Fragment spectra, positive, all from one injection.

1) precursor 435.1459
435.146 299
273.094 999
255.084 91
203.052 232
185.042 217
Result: Likely formula C16H28O12 ([M+Na]+, ion C16H28NaO12+). RT 2.6 min.
Fragment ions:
  m/z 185.042 C6H10NaO5+
  m/z 203.052 C6H12NaO6+
  m/z 255.084 C10H16NaO6+
  m/z 273.094 C10H18NaO7+
  m/z 435.146 C16H28NaO12+ precursor
Ranked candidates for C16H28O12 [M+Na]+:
  CCCC(=O)OCC1OC(OC2(CO)OC(CO)C(O)C2O)C(O)C(O)C1O: 0.05
  CC(C)C(=O)OCC1OC(OC2(CO)OC(CO)C(O)C2O)C(O)C(O)C1O: 0.03
  CC(C)C(=O)OCC1(OC2OC(CO)C(O)C(O)C2O)OC(CO)C(O)C1O: 0.03
  something else: 0.89

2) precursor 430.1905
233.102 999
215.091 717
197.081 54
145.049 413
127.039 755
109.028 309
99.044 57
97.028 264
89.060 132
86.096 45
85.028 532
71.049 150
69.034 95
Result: Likely formula C16H28O12 ([M+NH4]+, ion C16H32NO12+). RT 2.6 min.
Fragment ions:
  m/z 69.034 C4H5O+
  m/z 71.049 C4H7O+
  m/z 85.028 C4H5O2+
  m/z 89.060 C4H9O2+
  m/z 97.028 C5H5O2+
  m/z 99.044 C5H7O2+
  m/z 109.028 C6H5O2+
  m/z 127.039 C6H7O3+
  m/z 145.049 C6H9O4+
  m/z 197.081 C10H13O4+
  m/z 215.091 C10H15O5+
  m/z 233.102 C10H17O6+
Ranked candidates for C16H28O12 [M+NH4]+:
  CC(C)C(=O)OCC1OC(OC2OC(CO)C(O)C(O)C2O)C(O)C(O)C1O: 0.12
  CC(C)C(=O)OC1C(OC2OC(CO)C(O)C(O)C2O)OC(CO)C(O)C1O: 0.10
  CC(C)C(=O)OCC1(OC2OC(CO)C(O)C(O)C2O)OC(CO)C(O)C1O: 0.08
  CC(C)C(=O)OC1C(CO)OC(OC2(CO)OC(CO)C(O)C2O)C(O)C1O: 0.08
  CCCC(=O)OCC1OC(OC2(CO)OC(CO)C(O)C2O)C(O)C(O)C1O: 0.08
  something else: 0.54

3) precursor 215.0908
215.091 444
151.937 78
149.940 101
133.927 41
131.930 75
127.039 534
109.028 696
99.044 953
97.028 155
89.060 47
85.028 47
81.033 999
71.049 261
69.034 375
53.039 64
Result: Ion formula C10H15O5+; adduct and structure open. May be an in-source fragment of scan 2. RT 2.6 min.
Fragment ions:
  m/z 53.039 C4H5+
  m/z 69.034 C4H5O+
  m/z 71.049 C4H7O+
  m/z 81.033 C5H5O+
  m/z 85.028 C4H5O2+
  m/z 89.060 C4H9O2+
  m/z 97.028 C5H5O2+
  m/z 99.044 C5H7O2+
  m/z 109.028 C6H5O2+
  m/z 127.039 C6H7O3+
  m/z 215.091 C10H15O5+ precursor

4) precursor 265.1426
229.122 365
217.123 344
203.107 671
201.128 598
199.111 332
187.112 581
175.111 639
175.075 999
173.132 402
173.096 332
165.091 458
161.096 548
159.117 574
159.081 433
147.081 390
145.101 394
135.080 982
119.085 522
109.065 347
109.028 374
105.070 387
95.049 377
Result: Precursor ion composition C15H21O4+; no structure assigned. RT 2.7 min.
Fragment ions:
  m/z 95.049 C6H7O+
  m/z 105.070 C8H9+
  m/z 109.028 C6H5O2+
  m/z 109.065 C7H9O+
  m/z 119.085 C9H11+
  m/z 135.080 C9H11O+
  m/z 145.101 C11H13+
  m/z 147.081 C10H11O+
  m/z 159.081 C11H11O+
  m/z 159.117 C12H15+
  m/z 161.096 C11H13O+
  m/z 165.091 C10H13O2+
  m/z 173.096 C12H13O+
  m/z 173.132 C13H17+
  m/z 175.075 C11H11O2+
  m/z 175.111 C12H15O+
  m/z 187.112 C13H15O+
  m/z 199.111 C14H15O+
  m/z 201.128 C14H17O+
  m/z 203.107 C13H15O2+
  m/z 217.123 C14H17O2+
  m/z 229.122 C15H17O2+

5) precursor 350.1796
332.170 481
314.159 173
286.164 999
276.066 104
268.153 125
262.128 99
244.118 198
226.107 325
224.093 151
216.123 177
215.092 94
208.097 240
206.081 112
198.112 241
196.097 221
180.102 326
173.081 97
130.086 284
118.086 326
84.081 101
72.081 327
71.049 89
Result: Likely formula C15H27NO8 ([M+H]+, ion C15H28NO8+). Likely class: Carboxylic acids and derivatives. RT 2.7 min.
Fragment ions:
  m/z 71.049 C4H7O+
  m/z 72.081 C4H10N+
  m/z 84.081 C5H10N+
  m/z 118.086 C5H12NO2+
  m/z 130.086 C6H12NO2+
  m/z 173.081 C8H13O4+
  m/z 180.102 C10H14NO2+
  m/z 198.112 C10H16NO3+
  m/z 215.092 C10H15O5+
  m/z 216.123 C10H18NO4+
  m/z 244.118 C11H18NO5+
  m/z 262.128 C11H20NO6+
  m/z 268.153 C14H22NO4+
  m/z 286.164 C14H24NO5+
  m/z 314.159 C15H24NO6+
  m/z 332.170 C15H26NO7+

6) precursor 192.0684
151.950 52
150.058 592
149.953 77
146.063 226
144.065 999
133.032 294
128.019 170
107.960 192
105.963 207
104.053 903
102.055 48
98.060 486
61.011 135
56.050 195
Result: [M+H]+, C7H13NO3S, CSCCC(NC(C)=O)C(=O)O, N-acetyl-dl-methionine [level 2] The isomer CCCC(=O)NC(CS)C(=O)O fits about as well. RT 2.8 min.
Fragment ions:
  m/z 56.050 C3H6N+
  m/z 61.011 C2H5S+
  m/z 98.060 C5H8NO+
  m/z 102.055 C4H8NO2+
  m/z 104.053 C4H10NS+
  m/z 133.032 C5H9O2S+
  m/z 144.065 C6H10NO3+
  m/z 146.063 C6H12NOS+
  m/z 150.058 C5H12NO2S+

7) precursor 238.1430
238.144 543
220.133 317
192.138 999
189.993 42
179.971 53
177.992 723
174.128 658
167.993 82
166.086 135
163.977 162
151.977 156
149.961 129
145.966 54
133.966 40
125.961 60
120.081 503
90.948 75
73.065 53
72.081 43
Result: Likely formula C13H19NO3 ([M+H]+, ion C13H20NO3+). RT 2.8 min.
Fragment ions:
  m/z 72.081 C4H10N+
  m/z 73.065 C4H9O+
  m/z 120.081 C8H10N+
  m/z 166.086 C9H12NO2+
  m/z 174.128 C12H16N+
  m/z 192.138 C12H18NO+
  m/z 220.133 C13H18NO2+
  m/z 238.144 C13H20NO3+ precursor
Ranked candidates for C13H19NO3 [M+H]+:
  CC(O)C(C)NC(Cc1ccccc1)C(=O)O (in silico): 0.21
  something else: 0.79

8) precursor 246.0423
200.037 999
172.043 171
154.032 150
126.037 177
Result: Likely formula C9H11NO5S ([M+H]+, ion C9H12NO5S+). RT 2.8 min.
Fragment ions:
  m/z 126.037 C6H8NS+
  m/z 154.032 C7H8NOS+
  m/z 172.043 C7H10NO2S+
  m/z 200.037 C8H10NO3S+

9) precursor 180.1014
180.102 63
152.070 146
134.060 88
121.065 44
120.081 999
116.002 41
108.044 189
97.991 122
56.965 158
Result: Likely formula C10H13NO2 ([M+H]+, ion C10H14NO2+). RT 2.9 min.
Fragment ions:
  m/z 108.044 C6H6NO+
  m/z 120.081 C8H10N+
  m/z 121.065 C8H9O+
  m/z 134.060 C8H8NO+
  m/z 152.070 C8H10NO2+
  m/z 180.102 C10H14NO2+ precursor
Ranked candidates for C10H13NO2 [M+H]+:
  N-[4-(2-hydroxyethyl)phenyl]acetamide, CC(=O)Nc1ccc(CCO)cc1: 0.06
  Methyl l-phenylalaninate, COC(=O)C(N)Cc1ccccc1: 0.04
  something else: 0.90

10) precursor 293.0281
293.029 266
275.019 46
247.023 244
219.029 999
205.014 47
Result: Likely formula C13H8O8 ([M+H]+, ion C13H9O8+). RT 2.9 min.
Fragment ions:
  m/z 219.029 C11H7O5+
  m/z 247.023 C12H7O6+
  m/z 275.019 C13H7O7+
  m/z 293.029 C13H9O8+ precursor
Ranked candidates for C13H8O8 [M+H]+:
  Brevifolincarboxylic acid, O=C1CC(C(=O)O)c2c1oc(=O)c1cc(O)c(O)c(O)c21: 0.14
  O=C(O)C1Cc2c(oc(=O)c3cc(O)c(O)c(O)c23)C1=O: 0.12
  O=C(O)Cc1c2c3c(cc(O)c(O)c3oc1=O)C(=O)OC2: 0.09
  something else: 0.65

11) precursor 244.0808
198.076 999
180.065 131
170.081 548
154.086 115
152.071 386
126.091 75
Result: Likely formula C10H13NO6 ([M+H]+, ion C10H14NO6+). RT 2.9 min.
Fragment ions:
  m/z 126.091 C7H12NO+
  m/z 152.071 C8H10NO2+
  m/z 154.086 C8H12NO2+
  m/z 170.081 C8H12NO3+
  m/z 180.065 C9H10NO3+
  m/z 198.076 C9H12NO4+

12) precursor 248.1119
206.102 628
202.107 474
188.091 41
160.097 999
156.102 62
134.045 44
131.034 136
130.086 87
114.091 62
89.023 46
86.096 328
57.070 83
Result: Likely formula C10H17NO6 ([M+H]+, ion C10H18NO6+). RT 2.9 min.
Fragment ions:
  m/z 57.070 C4H9+
  m/z 86.096 C5H12N+
  m/z 89.023 C3H5O3+
  m/z 114.091 C6H12NO+
  m/z 130.086 C6H12NO2+
  m/z 131.034 C5H7O4+
  m/z 134.045 C4H8NO4+
  m/z 156.102 C8H14NO2+
  m/z 160.097 C7H14NO3+
  m/z 188.091 C8H14NO4+
  m/z 202.107 C9H16NO4+
  m/z 206.102 C8H16NO5+
Ranked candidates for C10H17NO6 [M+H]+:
  CC(=O)OCC(NC(C(=O)O)C(C)C)C(=O)O (in silico): 0.05
  CC(=O)OC(CNC(C(=O)O)C(C)C)C(=O)O (in silico): 0.04
  CCCC(NC(COC(C)=O)C(=O)O)C(=O)O (in silico): 0.03
  something else: 0.88

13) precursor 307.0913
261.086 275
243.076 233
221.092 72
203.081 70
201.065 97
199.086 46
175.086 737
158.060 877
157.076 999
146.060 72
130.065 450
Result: Likely formula C14H14N2O6 ([M+H]+, ion C14H15N2O6+). RT 3.0 min.
Fragment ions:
  m/z 130.065 C9H8N+
  m/z 146.060 C9H8NO+
  m/z 157.076 C10H9N2+
  m/z 158.060 C10H8NO+
  m/z 175.086 C10H11N2O+
  m/z 199.086 C12H11N2O+
  m/z 201.065 C11H9N2O2+
  m/z 203.081 C11H11N2O2+
  m/z 221.092 C11H13N2O3+
  m/z 243.076 C13H11N2O3+
  m/z 261.086 C13H13N2O4+

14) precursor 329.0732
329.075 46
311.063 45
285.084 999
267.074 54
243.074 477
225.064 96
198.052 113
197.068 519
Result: Likely formula C14H14N2O6 ([M+Na]+, ion C14H14N2NaO6+). RT 3.0 min.
Fragment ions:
  m/z 197.068 C10H10N2NaO+
  m/z 198.052 C10H9NNaO2+
  m/z 225.064 C11H10N2NaO2+
  m/z 243.074 C11H12N2NaO3+
  m/z 267.074 C13H12N2NaO3+
  m/z 285.084 C13H14N2NaO4+
  m/z 311.063 C14H12N2NaO5+
  m/z 329.075 C14H14N2NaO6+ precursor

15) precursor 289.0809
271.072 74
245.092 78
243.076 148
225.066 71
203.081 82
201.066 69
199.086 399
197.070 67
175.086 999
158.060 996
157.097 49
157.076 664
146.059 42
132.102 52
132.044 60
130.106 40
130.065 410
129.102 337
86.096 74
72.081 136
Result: Ion formula C14H13N2O5+; adduct and structure open. RT 3.0 min.
Fragment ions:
  m/z 130.065 C9H8N+
  m/z 132.044 C8H6NO+
  m/z 146.059 C9H8NO+
  m/z 157.076 C10H9N2+
  m/z 158.060 C10H8NO+
  m/z 175.086 C10H11N2O+
  m/z 197.070 C12H9N2O+
  m/z 199.086 C12H11N2O+
  m/z 201.066 C11H9N2O2+
  m/z 203.081 C11H11N2O2+
  m/z 225.066 C13H9N2O2+
  m/z 243.076 C13H11N2O3+
  m/z 245.092 C13H13N2O3+
  m/z 271.072 C14H11N2O4+

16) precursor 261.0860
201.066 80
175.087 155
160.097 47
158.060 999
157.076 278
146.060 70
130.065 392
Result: Ion formula C13H13N2O4+; adduct and structure open. May be an in-source fragment of scan 13. RT 3.0 min.
Fragment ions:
  m/z 130.065 C9H8N+
  m/z 146.060 C9H8NO+
  m/z 157.076 C10H9N2+
  m/z 158.060 C10H8NO+
  m/z 175.087 C10H11N2O+
  m/z 201.066 C11H9N2O2+

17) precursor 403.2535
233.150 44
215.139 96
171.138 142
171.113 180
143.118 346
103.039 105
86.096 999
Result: Likely formula C18H34N4O6 ([M+H]+, ion C18H35N4O6+). Likely class: Polypeptides. RT 3.1 min.
Fragment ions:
  m/z 86.096 C5H12N+
  m/z 103.039 C4H7O3+
  m/z 143.118 C7H15N2O+
  m/z 171.113 C8H15N2O2+
  m/z 171.138 C10H19O2+
  m/z 215.139 C10H19N2O3+
  m/z 233.150 C10H21N2O4+

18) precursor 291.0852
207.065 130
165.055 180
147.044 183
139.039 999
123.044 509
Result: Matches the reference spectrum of epicatechin. Formula C15H14O6, ion [M+H]+, structure Oc1cc(O)c2c(c1)OC(c1ccc(O)c(O)c1)C(O)C2. Alternative with the same formula: 3`,4,4`,5,7-Pentahydroxyflavan (Oc1cc(O)c2c(c1)OC(c1ccc(O)c(O)c1)CC2O). RT 3.1 min.
Fragment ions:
  m/z 123.044 C7H7O2+
  m/z 139.039 C7H7O3+
  m/z 147.044 C9H7O2+
  m/z 165.055 C9H9O3+
  m/z 207.065 C11H11O4+

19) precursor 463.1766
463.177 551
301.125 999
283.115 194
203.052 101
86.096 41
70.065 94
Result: Likely formula C18H32O12 ([M+Na]+, ion C18H32NaO12+). RT 3.1 min.
Fragment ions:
  m/z 203.052 C6H12NaO6+
  m/z 283.115 C12H20NaO6+
  m/z 301.125 C12H22NaO7+
  m/z 463.177 C18H32NaO12+ precursor

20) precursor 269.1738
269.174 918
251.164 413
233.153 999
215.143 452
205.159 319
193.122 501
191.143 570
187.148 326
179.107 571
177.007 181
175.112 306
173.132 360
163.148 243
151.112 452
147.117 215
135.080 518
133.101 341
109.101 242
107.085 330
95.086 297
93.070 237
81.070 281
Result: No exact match. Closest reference: Verrucarol, CC1=CC2OC3CC(O)C(C)(C2(CO)CC1)C31CO1 ([M+H]+ 267.1591), shifted by +2.0157 (+H2). 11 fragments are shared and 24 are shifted. So [M+H]+ of C15H24O4. Treat the relationship as a lead only. RT 3.1 min.
Fragment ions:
  m/z 81.070 C6H9+
  m/z 93.070 C7H9+
  m/z 95.086 C7H11+
  m/z 107.085 C8H11+
  m/z 109.101 C8H13+
  m/z 133.101 C10H13+
  m/z 135.080 C9H11O+
  m/z 147.117 C11H15+
  m/z 163.148 C12H19+
  m/z 173.132 C13H17+
  m/z 175.112 C12H15O+
  m/z 187.148 C14H19+
  m/z 191.143 C13H19O+
  m/z 205.159 C14H21O+
  m/z 215.143 C15H19O+
  m/z 233.153 C15H21O2+
  m/z 251.164 C15H23O3+
  m/z 269.174 C15H25O4+ precursor

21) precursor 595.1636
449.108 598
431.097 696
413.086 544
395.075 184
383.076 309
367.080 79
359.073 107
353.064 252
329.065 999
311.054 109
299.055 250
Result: Ion formula C27H31O15+; adduct and structure open. RT 3.2 min.
Fragment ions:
  m/z 299.055 C16H11O6+
  m/z 311.054 C17H11O6+
  m/z 329.065 C17H13O7+
  m/z 367.080 C20H15O7+
  m/z 383.076 C20H15O8+
  m/z 413.086 C21H17O9+
  m/z 431.097 C21H19O10+
  m/z 449.108 C21H21O11+

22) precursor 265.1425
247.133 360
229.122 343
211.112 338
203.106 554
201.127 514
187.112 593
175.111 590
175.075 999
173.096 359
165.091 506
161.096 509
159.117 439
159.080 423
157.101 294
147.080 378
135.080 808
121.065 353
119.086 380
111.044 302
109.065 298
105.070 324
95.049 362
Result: Ion formula C15H21O4+; adduct and structure open. RT 3.2 min.
Fragment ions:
  m/z 95.049 C6H7O+
  m/z 105.070 C8H9+
  m/z 109.065 C7H9O+
  m/z 111.044 C6H7O2+
  m/z 119.086 C9H11+
  m/z 121.065 C8H9O+
  m/z 135.080 C9H11O+
  m/z 147.080 C10H11O+
  m/z 157.101 C12H13+
  m/z 159.080 C11H11O+
  m/z 159.117 C12H15+
  m/z 161.096 C11H13O+
  m/z 165.091 C10H13O2+
  m/z 173.096 C12H13O+
  m/z 175.075 C11H11O2+
  m/z 175.111 C12H15O+
  m/z 187.112 C13H15O+
  m/z 201.127 C14H17O+
  m/z 203.106 C13H15O2+
  m/z 211.112 C15H15O+
  m/z 229.122 C15H17O2+
  m/z 247.133 C15H19O3+

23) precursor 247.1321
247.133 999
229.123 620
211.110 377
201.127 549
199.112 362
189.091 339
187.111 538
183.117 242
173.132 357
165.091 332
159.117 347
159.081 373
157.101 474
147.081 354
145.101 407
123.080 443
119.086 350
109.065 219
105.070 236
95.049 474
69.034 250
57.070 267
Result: Ion formula C15H19O3+; adduct and structure open. Possibly an in-source product of scan 22. RT 3.2 min.
Fragment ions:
  m/z 57.070 C4H9+
  m/z 69.034 C4H5O+
  m/z 95.049 C6H7O+
  m/z 105.070 C8H9+
  m/z 109.065 C7H9O+
  m/z 119.086 C9H11+
  m/z 123.080 C8H11O+
  m/z 145.101 C11H13+
  m/z 147.081 C10H11O+
  m/z 157.101 C12H13+
  m/z 159.081 C11H11O+
  m/z 159.117 C12H15+
  m/z 165.091 C10H13O2+
  m/z 173.132 C13H17+
  m/z 183.117 C14H15+
  m/z 187.111 C13H15O+
  m/z 189.091 C12H13O2+
  m/z 199.112 C14H15O+
  m/z 201.127 C14H17O+
  m/z 229.123 C15H17O2+
  m/z 247.133 C15H19O3+ precursor

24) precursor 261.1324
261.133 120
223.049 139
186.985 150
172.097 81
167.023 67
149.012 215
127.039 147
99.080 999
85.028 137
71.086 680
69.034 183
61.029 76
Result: Ion formula C12H21O6+; adduct and structure open. RT 3.2 min.
Fragment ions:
  m/z 61.029 C2H5O2+
  m/z 69.034 C4H5O+
  m/z 71.086 C5H11+
  m/z 85.028 C4H5O2+
  m/z 99.080 C6H11O+
  m/z 127.039 C6H7O3+
  m/z 261.133 C12H21O6+ precursor

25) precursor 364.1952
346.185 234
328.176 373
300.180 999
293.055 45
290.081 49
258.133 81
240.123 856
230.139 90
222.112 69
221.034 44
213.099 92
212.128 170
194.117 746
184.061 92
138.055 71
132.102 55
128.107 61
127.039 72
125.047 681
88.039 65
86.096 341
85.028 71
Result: Ion formula C16H30NO8+; adduct and structure open. RT 3.2 min.
Fragment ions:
  m/z 85.028 C4H5O2+
  m/z 86.096 C5H12N+
  m/z 88.039 C3H6NO2+
  m/z 125.047 C6H7NO2+•
  m/z 127.039 C6H7O3+
  m/z 128.107 C7H14NO+
  m/z 132.102 C6H14NO2+
  m/z 138.055 C7H8NO2+
  m/z 184.061 C8H10NO4+
  m/z 194.117 C11H16NO2+
  m/z 212.128 C11H18NO3+
  m/z 230.139 C11H20NO4+
  m/z 258.133 C12H20NO5+
  m/z 300.180 C15H26NO5+
  m/z 328.176 C16H26NO6+
  m/z 346.185 C16H28NO7+

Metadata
Organism: Varecia variegata
Acquired on: Q Exactive
Study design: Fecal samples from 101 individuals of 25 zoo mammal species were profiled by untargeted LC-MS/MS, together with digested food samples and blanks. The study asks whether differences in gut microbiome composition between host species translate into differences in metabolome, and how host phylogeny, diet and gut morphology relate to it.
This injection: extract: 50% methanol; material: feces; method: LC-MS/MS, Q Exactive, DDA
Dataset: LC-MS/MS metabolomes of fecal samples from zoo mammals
Keywords: Feces
